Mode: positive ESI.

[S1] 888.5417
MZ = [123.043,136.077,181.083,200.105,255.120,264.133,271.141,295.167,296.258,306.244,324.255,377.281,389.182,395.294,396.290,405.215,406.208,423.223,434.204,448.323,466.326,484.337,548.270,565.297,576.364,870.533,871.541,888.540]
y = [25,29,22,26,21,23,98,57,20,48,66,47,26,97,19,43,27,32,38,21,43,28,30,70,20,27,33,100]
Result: C45H74N7O11+; most likely C45H73N7O11 as [M+H]+. No structure assigned. Class: Peptidomimetics. Confidence 0.96. tR 308 s.
Candidates for C45H73N7O11 [M+H]+, with the chance of each: CCCCCCCCCCC(C)C1CC(=O)NC(C(C)O)C(=O)NC(C)C(=O)NC(C)C(=O)NC(CCC(N)=O)C(=O)NC(Cc2ccc(O)cc2)C(=O)NC(CC(C)C)C(=O)O1: 29% | CCCCCCCCCCC(C)C1CC(=O)NC(C(C)O)C(=O)NC(C)C(=O)NC(C)C(=O)NC(CCC(N)=O)C(=O)NC(Cc2ccc(O)cc2)C(=O)NC(C(C)CC)C(=O)O1: 5% | other: 66%
Assigned peaks: 888.540: C45H74N7O11+ (precursor) | 870.533: C45H72N7O10+ (H2O lost) | 306.244: C19H32NO2+ | 296.258: C18H34NO2+ | 264.133: C13H18N3O3+

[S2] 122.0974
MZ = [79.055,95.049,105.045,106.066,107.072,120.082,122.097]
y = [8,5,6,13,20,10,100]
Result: C8H12N+; most likely C8H11N as [M+H]+. No structure assigned. Class: Pyridines and derivatives. Confidence 0.99. tR 386 s.
Candidates for C8H11N [M+H]+, with the chance of each: 2,4,6-Trimethylpyridine, Cc1cc(C)nc(C)c1: 38% | 2,3,6-trimethylpyridine, Cc1ccc(C)c(C)n1: 4% | other: 58%
Assigned peaks: 122.097: C8H12N+ (precursor) | 106.066: C7H8N+ (CH4 lost) | 79.055: C6H7+ (C2H5N lost)

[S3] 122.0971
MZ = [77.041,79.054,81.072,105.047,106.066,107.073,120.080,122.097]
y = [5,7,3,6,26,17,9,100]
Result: C8H12N+; most likely C8H11N as [M+H]+. No structure assigned. Class: Pyridines and derivatives. Confidence 1.00. tR 392 s.
Candidates for C8H11N [M+H]+, with the chance of each: 2,4,6-Trimethylpyridine, Cc1cc(C)nc(C)c1: 38% | 2,3,6-trimethylpyridine, Cc1ccc(C)c(C)n1: 4% | other: 58%
Assigned peaks: 122.097: C8H12N+ (precursor) | 106.066: C7H8N+ (CH4 lost) | 79.054: C6H7+ (C2H5N lost)

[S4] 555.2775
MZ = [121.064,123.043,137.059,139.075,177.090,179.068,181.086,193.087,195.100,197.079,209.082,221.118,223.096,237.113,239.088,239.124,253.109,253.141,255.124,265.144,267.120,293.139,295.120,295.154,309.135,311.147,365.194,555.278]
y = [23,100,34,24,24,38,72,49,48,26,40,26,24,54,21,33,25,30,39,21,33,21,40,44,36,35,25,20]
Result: Not annotated. tR 424 s.

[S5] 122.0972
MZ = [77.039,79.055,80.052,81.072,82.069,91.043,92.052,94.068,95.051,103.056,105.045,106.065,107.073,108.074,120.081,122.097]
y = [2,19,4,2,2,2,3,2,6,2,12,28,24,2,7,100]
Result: C8H12N+; most likely C8H11N as [M+H]+. No structure assigned. Class: Pyridines and derivatives. Confidence 0.99. tR 431 s.
Candidates for C8H11N [M+H]+, with the chance of each: 2,4,6-Trimethylpyridine, Cc1cc(C)nc(C)c1: 38% | 2,3,6-trimethylpyridine, Cc1ccc(C)c(C)n1: 4% | other: 58%
Assigned peaks: 122.097: C8H12N+ (precursor) | 106.065: C7H8N+ (CH4 lost) | 79.055: C6H7+ (C2H5N lost) | 77.039: C6H5+ (C2H7N lost)

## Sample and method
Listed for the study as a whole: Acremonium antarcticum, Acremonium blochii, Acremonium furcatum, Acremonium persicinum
Acquired on: impact HD
Preparation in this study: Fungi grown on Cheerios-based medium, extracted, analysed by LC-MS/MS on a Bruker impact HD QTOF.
Medium: Cheerios-based medium
Method: LC-MS/MS, Bruker impact HD
Data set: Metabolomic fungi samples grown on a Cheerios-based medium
